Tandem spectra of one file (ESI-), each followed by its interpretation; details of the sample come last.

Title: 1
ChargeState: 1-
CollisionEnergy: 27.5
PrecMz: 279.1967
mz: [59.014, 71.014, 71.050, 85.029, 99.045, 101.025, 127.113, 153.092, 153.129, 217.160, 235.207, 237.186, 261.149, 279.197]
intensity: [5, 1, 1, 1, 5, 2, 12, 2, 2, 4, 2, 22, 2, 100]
annotation: ["C2H3O2-", "C3H3O2-", "C4H7O-", "C4H5O2-", "C5H7O2-", "C4H5O3-", "C8H15O-", "C9H13O2-", "C10H17O-", "C15H21O- (loss of C2H6O2)", "C16H27O- (loss of CO2)", "C15H25O2- (loss of C2H2O)", null, "precursor"]
Call: Composition C17H27O3-; not identified further. Estimated probability 0.99.

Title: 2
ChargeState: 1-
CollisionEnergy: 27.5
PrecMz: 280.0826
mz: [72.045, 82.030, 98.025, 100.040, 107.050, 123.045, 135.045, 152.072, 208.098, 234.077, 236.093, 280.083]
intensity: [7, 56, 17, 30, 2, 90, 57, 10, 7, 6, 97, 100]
annotation: ["C3H6NO-", "C4H4NO-", "C4H4NO2-", "C4H6NO2-", null, "C7H7O2-", "C8H7O2-", "C8H10NO2-", "C11H14NO3- (loss of C2O3)", "C12H12NO4- (loss of CH2O2)", "C12H14NO4- (loss of CO2)", "precursor"]
Call: Composition C13H14NO6-; not identified further. Estimated probability 1.00.

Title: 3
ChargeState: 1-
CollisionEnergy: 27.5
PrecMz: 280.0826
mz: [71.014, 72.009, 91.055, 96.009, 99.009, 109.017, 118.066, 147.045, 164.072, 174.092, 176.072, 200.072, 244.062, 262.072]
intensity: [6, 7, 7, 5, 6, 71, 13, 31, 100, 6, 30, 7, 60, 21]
annotation: ["C3H3O2-", "C2H2NO2-", "C7H7-", "C4H2NO2-", "C4H3O3-", "C5H3NO2-•", "C8H8N-", "C9H7O2-", "C9H10NO2-", "C11H12NO-", "C10H10NO2-", "C12H10NO2- (loss of CH4O4)", "C13H10NO4- (loss of 2 H2O)", "C13H12NO5- (loss of H2O)"]
Call: Composition C13H14NO6-; not identified further. Estimated probability 1.00.

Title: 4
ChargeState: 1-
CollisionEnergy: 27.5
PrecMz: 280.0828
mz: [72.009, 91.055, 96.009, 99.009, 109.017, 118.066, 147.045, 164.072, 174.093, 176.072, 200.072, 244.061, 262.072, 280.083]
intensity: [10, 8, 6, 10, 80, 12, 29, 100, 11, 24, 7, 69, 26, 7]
annotation: ["C2H2NO2-", "C7H7-", "C4H2NO2-", "C4H3O3-", "C5H3NO2-•", "C8H8N-", "C9H7O2-", "C9H10NO2-", "C11H12NO-", "C10H10NO2-", "C12H10NO2- (loss of CH4O4)", "C13H10NO4- (loss of 2 H2O)", "C13H12NO5- (loss of H2O)", "precursor"]
Call: Composition C13H14NO6-; not identified further. Class: Carboxylic acids and derivatives. Estimated probability 1.00.

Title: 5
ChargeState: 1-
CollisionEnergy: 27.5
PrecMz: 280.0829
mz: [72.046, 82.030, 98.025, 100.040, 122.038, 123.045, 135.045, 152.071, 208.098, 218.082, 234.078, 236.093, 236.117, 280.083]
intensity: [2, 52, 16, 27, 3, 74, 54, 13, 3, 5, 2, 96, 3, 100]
annotation: [null, "C4H4NO-", "C4H4NO2-", "C4H6NO2-", null, "C7H7O2-", "C8H7O2-", "C8H10NO2-", null, "C12H12NO3- (loss of CH2O3)", null, "C12H14NO4- (loss of CO2)", null, "precursor"]
Call: Composition C13H14NO6-; not identified further. Estimated probability 1.00.

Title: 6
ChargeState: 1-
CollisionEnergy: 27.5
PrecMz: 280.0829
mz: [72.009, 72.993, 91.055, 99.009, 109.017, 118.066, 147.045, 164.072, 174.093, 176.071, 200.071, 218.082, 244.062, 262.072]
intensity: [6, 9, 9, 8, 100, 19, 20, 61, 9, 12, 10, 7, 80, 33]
annotation: ["C2H2NO2-", "C2HO3-", "C7H7-", "C4H3O3-", "C5H3NO2-•", "C8H8N-", "C9H7O2-", "C9H10NO2-", "C11H12NO-", "C10H10NO2-", "C12H10NO2- (loss of CH4O4)", "C12H12NO3- (loss of CH2O3)", "C13H10NO4- (loss of 2 H2O)", "C13H12NO5- (loss of H2O)"]
Call: Composition C13H14NO6-; not identified further. Class: Carboxylic acids and derivatives. Estimated probability 1.00.

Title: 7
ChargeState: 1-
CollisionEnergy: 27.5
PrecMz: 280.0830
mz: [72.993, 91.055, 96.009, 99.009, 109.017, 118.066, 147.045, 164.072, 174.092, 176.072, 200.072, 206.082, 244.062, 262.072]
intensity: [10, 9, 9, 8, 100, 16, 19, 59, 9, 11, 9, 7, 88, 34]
annotation: ["C2HO3-", "C7H7-", "C4H2NO2-", "C4H3O3-", "C5H3NO2-•", "C8H8N-", "C9H7O2-", "C9H10NO2-", "C11H12NO-", "C10H10NO2-", "C12H10NO2- (loss of CH4O4)", "C11H12NO3- (loss of C2H2O3)", "C13H10NO4- (loss of 2 H2O)", "C13H12NO5- (loss of H2O)"]
Call: Composition C13H14NO6-; not identified further. Estimated probability 1.00.

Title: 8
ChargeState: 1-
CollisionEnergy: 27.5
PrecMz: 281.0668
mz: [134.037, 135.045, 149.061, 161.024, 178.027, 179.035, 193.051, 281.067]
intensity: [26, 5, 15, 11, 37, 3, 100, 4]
annotation: ["C8H6O2-•", "C8H7O2-", "C9H9O2-", "C9H5O3-", "C9H6O4-•", null, "C10H9O4- (loss of C3H4O3)", "precursor"]
Call: Ion C13H13O7-, likely [M-H]- of C13H14O7; structure open. Class: Cinnamic acids and derivatives. Estimated probability 0.99.

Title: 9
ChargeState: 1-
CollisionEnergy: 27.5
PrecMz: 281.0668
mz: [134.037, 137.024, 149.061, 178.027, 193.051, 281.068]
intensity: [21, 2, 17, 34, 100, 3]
annotation: ["C8H6O2-•", null, "C9H9O2-", "C9H6O4-•", "C10H9O4- (loss of C3H4O3)", "precursor"]
Call: Ion C13H13O7-, likely [M-H]- of C13H14O7; structure open. Estimated probability 0.99.

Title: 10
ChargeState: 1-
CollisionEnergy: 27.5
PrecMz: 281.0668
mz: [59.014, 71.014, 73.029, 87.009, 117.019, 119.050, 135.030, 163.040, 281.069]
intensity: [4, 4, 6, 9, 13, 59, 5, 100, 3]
annotation: [null, null, "C3H5O2-", "C3H3O3-", "C4H5O4-", "C8H7O-", "C4H7O5-", "C9H7O3-", "precursor"]
Call: Ion C13H13O7-, likely [M-H]- of C13H14O7; structure open. Estimated probability 0.98.
Possible structures for C13H14O7 [M-H]- (probability): O=C(C=Cc1ccc(O)cc1)OC(C(=O)O)C(O)CO (in silico) 0.06; O=C(C=Cc1ccc(O)cc1)OC(CO)C(O)C(=O)O (in silico) 0.05; O=C(C=Cc1ccc(O)cc1)OCC(O)C(O)C(=O)O (in silico) 0.04; not listed 0.85

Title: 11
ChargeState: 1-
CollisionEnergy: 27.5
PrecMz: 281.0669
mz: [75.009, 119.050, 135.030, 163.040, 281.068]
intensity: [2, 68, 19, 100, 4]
annotation: [null, "C8H7O-", "C4H7O5-", "C9H7O3-", "precursor"]
Call: Ion C13H13O7-, likely [M-H]- of C13H14O7; structure open. Class: Cinnamic acids and derivatives. Estimated probability 0.99.
Possible structures for C13H14O7 [M-H]- (probability): O=C(C=Cc1ccc(O)cc1)OC(C(=O)O)C(O)CO (in silico) 0.06; O=C(C=Cc1ccc(O)cc1)OC(CO)C(O)C(=O)O (in silico) 0.05; O=C(C=Cc1ccc(O)cc1)OCC(O)C(O)C(=O)O (in silico) 0.04; not listed 0.85

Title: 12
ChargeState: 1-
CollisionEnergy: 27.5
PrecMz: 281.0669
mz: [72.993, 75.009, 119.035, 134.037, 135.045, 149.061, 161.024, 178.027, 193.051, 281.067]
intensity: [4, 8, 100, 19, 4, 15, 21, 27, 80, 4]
annotation: [null, "C2H3O3-", "C4H7O4-", "C8H6O2-•", "C8H7O2-", "C9H9O2-", "C9H5O3-", "C9H6O4-•", "C10H9O4- (loss of C3H4O3)", "precursor"]
Call: Composition C13H13O7-; not identified further. Estimated probability 1.00.

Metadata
Species named by the depositors: Coptis chinensis
Acquired on: Q Exactive
Project: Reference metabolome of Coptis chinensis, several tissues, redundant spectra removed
